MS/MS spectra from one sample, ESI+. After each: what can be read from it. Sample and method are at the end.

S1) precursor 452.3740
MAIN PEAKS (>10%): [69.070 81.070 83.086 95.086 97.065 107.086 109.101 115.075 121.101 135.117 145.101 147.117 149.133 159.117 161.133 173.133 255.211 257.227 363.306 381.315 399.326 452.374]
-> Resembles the [M+NH4]+ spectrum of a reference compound (CCC1C(O)C2C(CC(O)C3(C)C(C(C)CC(C)C(=O)O)CCC23)C2(C)CCC(O)CC12, m/z 468.3684); the precursor differs by -O. (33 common, 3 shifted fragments) Ion C27H50NO4+, neutral C27H46O4. The link is tentative. tR 204 s.
Peaks:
- m/z 69.070 C5H9+
- m/z 81.070 C6H9+
- m/z 83.086 C6H11+
- m/z 95.086 C7H11+
- m/z 97.065 C6H9O+
- m/z 107.086 C8H11+
- m/z 109.101 C8H13+
- m/z 115.075 C6H11O2+
- m/z 135.117 C10H15+
- m/z 145.101 C11H13+
- m/z 147.117 C11H15+
- m/z 149.133 C11H17+
- m/z 159.117 C12H15+
- m/z 161.133 C12H17+
- m/z 173.133 C13H17+
- m/z 381.315 C27H41O+ (H9NO3 lost)
- m/z 399.326 C27H43O2+ (2 H2O + NH3 lost)
- m/z 452.374 precursor

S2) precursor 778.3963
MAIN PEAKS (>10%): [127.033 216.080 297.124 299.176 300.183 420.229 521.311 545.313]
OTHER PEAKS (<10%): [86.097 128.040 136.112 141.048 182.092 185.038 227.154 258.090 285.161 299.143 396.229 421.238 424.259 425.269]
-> Unknown. tR 204 s.

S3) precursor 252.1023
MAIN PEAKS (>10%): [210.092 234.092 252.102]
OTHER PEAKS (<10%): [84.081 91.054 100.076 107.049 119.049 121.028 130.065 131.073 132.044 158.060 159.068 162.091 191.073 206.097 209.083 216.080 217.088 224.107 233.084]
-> Composition C16H14NO2+; not identified further. Estimated probability 0.99. tR 205 s.
Peaks:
- m/z 91.054 C7H7+
- m/z 107.049 C7H7O+
- m/z 119.049 C8H7O+
- m/z 121.028 C7H5O2+
- m/z 130.065 C9H8N+
- m/z 132.044 C8H6NO+
- m/z 158.060 C10H8NO+ (C6H6O lost)
- m/z 206.097 C15H12N+ (CH2O2 lost)
- m/z 209.083 C14H11NO+•
- m/z 210.092 C14H12NO+ (C2H2O lost)
- m/z 216.080 C16H10N+ (2 H2O lost)
- m/z 224.107 C15H14NO+ (CO lost)
- m/z 233.084 C16H11NO+•
- m/z 234.092 C16H12NO+ (H2O lost)
- m/z 252.102 precursor

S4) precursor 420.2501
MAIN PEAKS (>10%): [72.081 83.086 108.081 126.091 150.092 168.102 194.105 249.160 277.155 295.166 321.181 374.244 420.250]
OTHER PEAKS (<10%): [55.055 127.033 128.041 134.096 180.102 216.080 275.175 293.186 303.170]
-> Composition C22H34N3O5+; not identified further. Estimated probability 0.98. tR 206 s.
Peaks:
- m/z 55.055 C4H7+
- m/z 72.081 C4H10N+
- m/z 83.086 C6H11+
- m/z 108.081 C7H10N+
- m/z 126.091 C7H12NO+
- m/z 134.096 C9H12N+
- m/z 150.092 C9H12NO+
- m/z 168.102 C9H14NO2+
- m/z 180.102 C10H14NO2+
- m/z 194.105 C10H14N2O2+•
- m/z 216.080 C16H10N+
- m/z 249.160 C14H21N2O2+
- m/z 275.175 C16H23N2O2+
- m/z 277.155 C15H21N2O3+
- m/z 293.186 C16H25N2O3+
- m/z 295.166 C15H23N2O4+
- m/z 303.170 C17H23N2O3+
- m/z 321.181 C17H25N2O4+ (C5H9NO lost)
- m/z 374.244 C21H32N3O3+ (CH2O2 lost)
- m/z 420.250 precursor

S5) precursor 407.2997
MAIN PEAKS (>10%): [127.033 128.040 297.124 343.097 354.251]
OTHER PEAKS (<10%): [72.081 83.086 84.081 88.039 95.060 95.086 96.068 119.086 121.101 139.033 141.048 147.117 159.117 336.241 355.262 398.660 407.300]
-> No confident match or formula. tR 207 s.

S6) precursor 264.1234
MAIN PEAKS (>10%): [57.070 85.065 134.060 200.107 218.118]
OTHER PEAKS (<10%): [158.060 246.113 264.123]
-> Likely formula C14H17NO4 ([M+H]+, ion C14H18NO4+). Estimated probability 0.84. tR 209 s.
Peaks:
- m/z 57.070 C4H9+
- m/z 85.065 C5H9O+
- m/z 134.060 C8H8NO+
- m/z 158.060 C10H8NO+
- m/z 200.107 C13H14NO+ (CH2O2 + H2O lost)
- m/z 218.118 C13H16NO2+ (CH2O2 lost)
- m/z 264.123 precursor

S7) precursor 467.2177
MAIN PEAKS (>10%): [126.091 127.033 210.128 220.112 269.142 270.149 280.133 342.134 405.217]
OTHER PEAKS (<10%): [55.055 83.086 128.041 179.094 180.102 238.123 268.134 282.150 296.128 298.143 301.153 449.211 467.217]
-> Best ion formula, uncertain: C26H31N2O6+. Estimated probability 0.53. tR 209 s.
Peaks:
- m/z 83.086 C6H11+
- m/z 126.091 C7H12NO+
- m/z 180.102 C10H14NO2+
- m/z 210.128 C15H16N+
- m/z 220.112 C16H14N+
- m/z 269.142 C17H19NO2+•
- m/z 270.149 C17H20NO2+
- m/z 280.133 C18H18NO2+
- m/z 282.150 C18H20NO2+
- m/z 296.128 C18H18NO3+
- m/z 342.134 C19H20NO5+
- m/z 405.217 C25H29N2O3+ (CH2O3 lost)
- m/z 467.217 precursor

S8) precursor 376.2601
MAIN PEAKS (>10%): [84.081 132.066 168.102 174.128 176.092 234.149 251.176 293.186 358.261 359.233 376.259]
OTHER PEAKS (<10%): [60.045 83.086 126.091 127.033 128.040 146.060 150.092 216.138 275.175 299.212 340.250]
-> Likely formula C21H33N3O3 ([M+H]+, ion C21H34N3O3+). Estimated probability 0.88. tR 210 s.
Peaks:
- m/z 60.045 C2H6NO+
- m/z 83.086 C6H11+
- m/z 84.081 C5H10N+
- m/z 126.091 C7H12NO+
- m/z 132.066 C5H10NO3+
- m/z 150.092 C9H12NO+
- m/z 168.102 C9H14NO2+
- m/z 174.128 C12H16N+
- m/z 216.138 C14H18NO+
- m/z 234.149 C14H20NO2+
- m/z 251.176 C14H23N2O2+
- m/z 293.186 C16H25N2O3+ (C5H9N lost)
- m/z 359.233 C21H31N2O3+ (NH3 lost)
- m/z 376.259 precursor

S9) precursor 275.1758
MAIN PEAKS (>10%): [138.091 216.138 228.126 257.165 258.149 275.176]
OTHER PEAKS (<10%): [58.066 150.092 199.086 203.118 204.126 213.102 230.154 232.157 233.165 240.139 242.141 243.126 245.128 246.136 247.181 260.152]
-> Composition C16H23N2O2+; not identified further. Estimated probability 0.99. tR 210 s.
Peaks:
- m/z 58.066 C3H8N+
- m/z 138.091 C8H12NO+
- m/z 150.092 C9H12NO+
- m/z 203.118 C12H15N2O+ (C4H8O lost)
- m/z 204.126 C12H16N2O+•
- m/z 213.102 C13H13N2O+ (C3H10O lost)
- m/z 216.138 C14H18NO+ (C2H5NO lost)
- m/z 228.126 C14H16N2O+•
- m/z 230.154 C15H20NO+ (CH3NO lost)
- m/z 232.157 C14H20N2O+•
- m/z 233.165 C14H21N2O+ (C2H2O lost)
- m/z 240.139 C16H18NO+ (H2O + NH3 lost)
- m/z 245.128 C14H17N2O2+ (C2H6 lost)
- m/z 247.181 C15H23N2O+ (CO lost)
- m/z 257.165 C16H21N2O+ (H2O lost)
- m/z 258.149 C16H20NO2+ (NH3 lost)
- m/z 260.152 C15H20N2O2+•
- m/z 275.176 precursor

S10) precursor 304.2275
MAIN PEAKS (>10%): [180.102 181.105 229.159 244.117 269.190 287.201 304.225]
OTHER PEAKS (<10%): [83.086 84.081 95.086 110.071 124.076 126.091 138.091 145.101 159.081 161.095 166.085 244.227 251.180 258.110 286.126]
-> Composition C19H30NO2+; not identified further. Estimated probability 1.00. tR 211 s.
Peaks:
- m/z 83.086 C6H11+
- m/z 95.086 C7H11+
- m/z 145.101 C11H13+
- m/z 159.081 C11H11O+
- m/z 161.095 C11H13O+
- m/z 166.085 C9H12NO2+
- m/z 180.102 C10H14NO2+
- m/z 229.159 C16H21O+ (C3H9NO lost)
- m/z 251.180 C19H23+ (2 H2O + NH3 lost)
- m/z 269.190 C19H25O+ (H2O + NH3 lost)
- m/z 287.201 C19H27O2+ (NH3 lost)
- m/z 304.225 precursor

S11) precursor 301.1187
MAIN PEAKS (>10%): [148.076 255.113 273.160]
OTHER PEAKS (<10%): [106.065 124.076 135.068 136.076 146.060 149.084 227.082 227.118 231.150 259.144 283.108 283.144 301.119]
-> Likely formula C16H16N2O4 ([M+H]+, ion C16H17N2O4+). Estimated probability 0.88. tR 212 s.
Peaks:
- m/z 124.076 C7H10NO+
- m/z 136.076 C8H10NO+
- m/z 148.076 C9H10NO+
- m/z 227.118 C14H15N2O+ (C2H2O3 lost)
- m/z 255.113 C15H15N2O2+ (CH2O2 lost)
- m/z 301.119 precursor

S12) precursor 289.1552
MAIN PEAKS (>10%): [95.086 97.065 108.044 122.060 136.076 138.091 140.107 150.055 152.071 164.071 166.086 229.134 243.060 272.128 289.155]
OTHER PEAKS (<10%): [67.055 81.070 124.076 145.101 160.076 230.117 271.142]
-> Composition C16H21N2O3+; not identified further. Estimated probability 0.99. tR 212 s.
Peaks:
- m/z 67.055 C5H7+
- m/z 81.070 C6H9+
- m/z 95.086 C7H11+
- m/z 97.065 C6H9O+
- m/z 108.044 C6H6NO+
- m/z 122.060 C7H8NO+
- m/z 124.076 C7H10NO+
- m/z 136.076 C8H10NO+
- m/z 138.091 C8H12NO+
- m/z 140.107 C8H14NO+
- m/z 145.101 C11H13+
- m/z 150.055 C8H8NO2+
- m/z 152.071 C8H10NO2+
- m/z 160.076 C10H10NO+
- m/z 164.071 C9H10NO2+
- m/z 166.086 C9H12NO2+
- m/z 229.134 C14H17N2O+ (C2H4O2 lost)
- m/z 230.117 C14H16NO2+ (C2H5NO lost)
- m/z 272.128 C16H18NO3+ (NH3 lost)
- m/z 289.155 precursor

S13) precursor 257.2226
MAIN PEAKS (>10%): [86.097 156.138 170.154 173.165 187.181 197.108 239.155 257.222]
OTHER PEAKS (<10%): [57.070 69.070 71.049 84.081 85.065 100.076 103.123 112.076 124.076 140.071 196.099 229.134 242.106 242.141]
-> Likely formula C14H28N2O2 ([M+H]+, ion C14H29N2O2+). Likely class: Fatty Acyls. Estimated probability 0.97. tR 215 s.
Peaks:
- m/z 57.070 C4H9+
- m/z 85.065 C5H9O+
- m/z 86.097 C5H12N+
- m/z 100.076 C5H10NO+
- m/z 103.123 C5H15N2+
- m/z 112.076 C6H10NO+
- m/z 124.076 C7H10NO+
- m/z 140.071 C7H10NO2+
- m/z 156.138 C9H18NO+
- m/z 170.154 C10H20NO+ (C4H9NO lost)
- m/z 173.165 C9H21N2O+ (C5H8O lost)
- m/z 187.181 C10H23N2O+ (C4H6O lost)
- m/z 257.222 precursor
Chance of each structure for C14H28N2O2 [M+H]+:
- CCCCC(=O)NCCCCCNC(=O)CCC (in silico), p=0.14
- something else, p=0.86

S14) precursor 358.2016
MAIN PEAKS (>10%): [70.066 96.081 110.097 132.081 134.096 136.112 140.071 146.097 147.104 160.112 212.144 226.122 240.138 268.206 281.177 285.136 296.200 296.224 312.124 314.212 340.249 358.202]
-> Composition C21H28NO4+; not identified further. Estimated probability 0.97. tR 216 s.
Peaks:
- m/z 70.066 C4H8N+
- m/z 96.081 C6H10N+
- m/z 110.097 C7H12N+
- m/z 132.081 C9H10N+
- m/z 134.096 C9H12N+
- m/z 136.112 C9H14N+
- m/z 140.071 C7H10NO2+
- m/z 146.097 C10H12N+
- m/z 147.104 C10H13N+•
- m/z 160.112 C11H14N+
- m/z 212.144 C15H18N+
- m/z 226.122 C15H16NO+
- m/z 240.138 C16H18NO+
- m/z 268.206 C19H26N+ (C2H2O4 lost)
- m/z 281.177 C19H23NO+•
- m/z 285.136 C17H19NO3+•
- m/z 296.200 C20H26NO+ (CH2O3 lost)
- m/z 314.212 C20H28NO2+ (CO2 lost)
- m/z 358.202 precursor

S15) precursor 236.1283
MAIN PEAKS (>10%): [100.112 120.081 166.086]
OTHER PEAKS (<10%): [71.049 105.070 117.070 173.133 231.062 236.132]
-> [M+H]+, C13H17NO3, CCCC(=O)NC(Cc1ccccc1)C(=O)O, Phe-C4:0 [level 2]. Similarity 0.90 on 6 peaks. tR 218 s.
Peaks:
- m/z 71.049 C4H7O+ (*C(=O)CCC)
- m/z 120.081 C8H10N+ phenylalanine immonium
- m/z 166.086 C9H12NO2+ (*NC(Cc1ccccc1)C(=O)O)

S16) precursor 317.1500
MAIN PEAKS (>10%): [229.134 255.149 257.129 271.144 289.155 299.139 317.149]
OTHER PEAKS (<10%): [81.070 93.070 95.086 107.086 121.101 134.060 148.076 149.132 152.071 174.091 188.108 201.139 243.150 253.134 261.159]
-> Composition C17H21N2O4+; not identified further. Likely class: Tetrapyrroles and derivatives. Estimated probability 1.00. tR 219 s.
Peaks:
- m/z 134.060 C8H8NO+
- m/z 149.132 C11H17+
- m/z 152.071 C8H10NO2+
- m/z 229.134 C14H17N2O+ (C3H4O3 lost)
- m/z 243.150 C15H19N2O+ (C2H2O3 lost)
- m/z 255.149 C16H19N2O+ (CH2O3 lost)
- m/z 257.129 C15H17N2O2+ (C2H4O2 lost)
- m/z 271.144 C16H19N2O2+ (CH2O2 lost)
- m/z 289.155 C16H21N2O3+ (CO lost)
- m/z 299.139 C17H19N2O3+ (H2O lost)
- m/z 317.149 precursor

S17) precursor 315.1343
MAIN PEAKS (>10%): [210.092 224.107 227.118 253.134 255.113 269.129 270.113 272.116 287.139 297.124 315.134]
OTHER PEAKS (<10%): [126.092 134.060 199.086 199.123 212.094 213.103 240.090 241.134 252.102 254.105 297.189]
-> Likely formula C17H18N2O4 ([M+H]+, ion C17H19N2O4+). Likely class: Tetrapyrroles and derivatives. Estimated probability 0.95. tR 219 s.
Peaks:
- m/z 126.092 C7H12NO+
- m/z 199.086 C12H11N2O+
- m/z 199.123 C13H15N2+
- m/z 210.092 C14H12NO+
- m/z 213.103 C13H13N2O+
- m/z 224.107 C15H14NO+ (C2H5NO3 lost)
- m/z 227.118 C14H15N2O+ (C3H4O3 lost)
- m/z 241.134 C15H17N2O+ (C2H2O3 lost)
- m/z 252.102 C16H14NO2+ (CH5NO2 lost)
- m/z 253.134 C16H17N2O+ (CH2O3 lost)
- m/z 255.113 C15H15N2O2+ (C2H4O2 lost)
- m/z 269.129 C16H17N2O2+ (CH2O2 lost)
- m/z 270.113 C16H16NO3+ (CH3NO lost)
- m/z 272.116 C15H16N2O3+•
- m/z 287.139 C16H19N2O3+ (CO lost)
- m/z 297.124 C17H17N2O3+ (H2O lost)
- m/z 315.134 precursor
Chance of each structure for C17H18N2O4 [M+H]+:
- C=CC1=C(C)C(=O)NC1=Cc1[nH]c(C=O)c(CCC(=O)O)c1C, p=0.18
- C=CC1=C(C)C(=Cc2[nH]c(C=O)c(CCC(=O)O)c2C)NC1=O, p=0.09
- something else, p=0.73

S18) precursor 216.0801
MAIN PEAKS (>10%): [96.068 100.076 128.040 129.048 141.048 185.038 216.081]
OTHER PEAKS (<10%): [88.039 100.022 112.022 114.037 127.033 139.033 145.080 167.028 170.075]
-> Composition C8H14N3O2S+; not identified further. Likely class: Carboxylic acids and derivatives. Estimated probability 0.96. tR 222 s.
Peaks:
- m/z 100.076 C5H10NO+
- m/z 114.037 C5H8NS+
- m/z 129.048 C5H9N2S+ (C3H5NO2 lost)
- m/z 139.033 C6H7N2S+ (C2H7NO2 lost)
- m/z 141.048 C6H9N2S+ (C2H5NO2 lost)
- m/z 167.028 C7H7N2OS+ (CH7NO lost)
- m/z 170.075 C7H12N3S+ (CH2O2 lost)
- m/z 185.038 C7H9N2O2S+ (CH5N lost)
- m/z 216.081 precursor

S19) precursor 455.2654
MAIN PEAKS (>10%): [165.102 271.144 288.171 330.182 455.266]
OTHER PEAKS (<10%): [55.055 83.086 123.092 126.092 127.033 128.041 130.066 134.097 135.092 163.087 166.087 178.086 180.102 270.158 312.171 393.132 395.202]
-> Composition C25H35N4O4+; not identified further. Estimated probability 0.91. tR 222 s.
Peaks:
- m/z 83.086 C6H11+
- m/z 126.092 C7H12NO+
- m/z 135.092 C8H11N2+
- m/z 163.087 C9H11N2O+
- m/z 165.102 C9H13N2O+
- m/z 178.086 C10H12NO2+
- m/z 271.144 C16H19N2O2+
- m/z 288.171 C16H22N3O2+
- m/z 330.182 C18H24N3O3+
- m/z 455.266 precursor

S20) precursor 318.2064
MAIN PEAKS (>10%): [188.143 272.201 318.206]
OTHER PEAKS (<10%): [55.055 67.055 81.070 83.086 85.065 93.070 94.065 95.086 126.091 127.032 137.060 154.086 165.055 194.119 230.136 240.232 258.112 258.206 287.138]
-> Composition C19H28NO3+; not identified further. Estimated probability 0.97. tR 223 s.
Peaks:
- m/z 55.055 C4H7+
- m/z 67.055 C5H7+
- m/z 81.070 C6H9+
- m/z 83.086 C6H11+
- m/z 85.065 C5H9O+
- m/z 93.070 C7H9+
- m/z 94.065 C6H8N+
- m/z 95.086 C7H11+
- m/z 126.091 C7H12NO+
- m/z 137.060 C8H9O2+
- m/z 154.086 C8H12NO2+
- m/z 165.055 C9H9O3+
- m/z 188.143 C13H18N+
- m/z 272.201 C18H26NO+ (CH2O2 lost)
- m/z 318.206 precursor

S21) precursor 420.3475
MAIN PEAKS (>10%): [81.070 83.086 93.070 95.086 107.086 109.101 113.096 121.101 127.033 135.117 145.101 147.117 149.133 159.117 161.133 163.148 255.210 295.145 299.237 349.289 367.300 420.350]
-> Unknown. tR 224 s.

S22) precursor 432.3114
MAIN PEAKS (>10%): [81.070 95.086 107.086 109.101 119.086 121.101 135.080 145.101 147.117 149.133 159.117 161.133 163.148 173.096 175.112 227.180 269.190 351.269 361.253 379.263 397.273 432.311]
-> Composition C26H42NO4+; not identified further. Estimated probability 0.91. tR 224 s.
Peaks:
- m/z 81.070 C6H9+
- m/z 95.086 C7H11+
- m/z 107.086 C8H11+
- m/z 109.101 C8H13+
- m/z 119.086 C9H11+
- m/z 135.080 C9H11O+
- m/z 145.101 C11H13+
- m/z 147.117 C11H15+
- m/z 149.133 C11H17+
- m/z 159.117 C12H15+
- m/z 161.133 C12H17+
- m/z 163.148 C12H19+
- m/z 173.096 C12H13O+
- m/z 175.112 C12H15O+
- m/z 227.180 C17H23+
- m/z 269.190 C19H25O+
- m/z 351.269 C25H35O+ (CH7NO3 lost)
- m/z 361.253 C26H33O+ (H9NO3 lost)
- m/z 379.263 C26H35O2+ (2 H2O + NH3 lost)
- m/z 397.273 C26H37O3+ (H2O + NH3 lost)
- m/z 432.311 precursor

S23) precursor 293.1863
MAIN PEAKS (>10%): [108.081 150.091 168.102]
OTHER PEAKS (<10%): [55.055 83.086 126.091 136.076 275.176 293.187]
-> Composition C16H25N2O3+; not identified further. Estimated probability 0.98. tR 227 s.
Peaks:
- m/z 83.086 C6H11+
- m/z 108.081 C7H10N+
- m/z 126.091 C7H12NO+
- m/z 136.076 C8H10NO+
- m/z 150.091 C9H12NO+
- m/z 168.102 C9H14NO2+
- m/z 275.176 C16H23N2O2+ (H2O lost)
- m/z 293.187 precursor

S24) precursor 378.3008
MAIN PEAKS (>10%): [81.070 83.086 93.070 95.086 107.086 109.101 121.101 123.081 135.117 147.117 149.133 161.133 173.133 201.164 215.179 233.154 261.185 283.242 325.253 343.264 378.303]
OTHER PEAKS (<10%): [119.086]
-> Composition C23H40NO3+; not identified further. Likely class: Steroids and steroid derivatives. Estimated probability 1.00. tR 228 s.
Peaks:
- m/z 81.070 C6H9+
- m/z 83.086 C6H11+
- m/z 93.070 C7H9+
- m/z 95.086 C7H11+
- m/z 107.086 C8H11+
- m/z 109.101 C8H13+
- m/z 119.086 C9H11+
- m/z 123.081 C8H11O+
- m/z 135.117 C10H15+
- m/z 147.117 C11H15+
- m/z 149.133 C11H17+
- m/z 161.133 C12H17+
- m/z 173.133 C13H17+
- m/z 201.164 C15H21+
- m/z 215.179 C16H23+
- m/z 233.154 C15H21O2+
- m/z 261.185 C17H25O2+
- m/z 283.242 C21H31+ (C2H9NO3 lost)
- m/z 325.253 C23H33O+ (2 H2O + NH3 lost)
- m/z 343.264 C23H35O2+ (H2O + NH3 lost)
- m/z 378.303 precursor

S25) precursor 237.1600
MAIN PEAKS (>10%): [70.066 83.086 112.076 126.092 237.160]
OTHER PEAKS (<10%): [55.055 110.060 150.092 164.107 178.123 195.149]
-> Composition C13H21N2O2+; not identified further. Estimated probability 0.99. tR 229 s.
Peaks:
- m/z 55.055 C4H7+
- m/z 70.066 C4H8N+
- m/z 83.086 C6H11+
- m/z 112.076 C6H10NO+
- m/z 126.092 C7H12NO+
- m/z 164.107 C10H14NO+ (C3H7NO lost)
- m/z 237.160 precursor

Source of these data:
Source given for the study: environmental samples
Instrument: Q Exactive
Study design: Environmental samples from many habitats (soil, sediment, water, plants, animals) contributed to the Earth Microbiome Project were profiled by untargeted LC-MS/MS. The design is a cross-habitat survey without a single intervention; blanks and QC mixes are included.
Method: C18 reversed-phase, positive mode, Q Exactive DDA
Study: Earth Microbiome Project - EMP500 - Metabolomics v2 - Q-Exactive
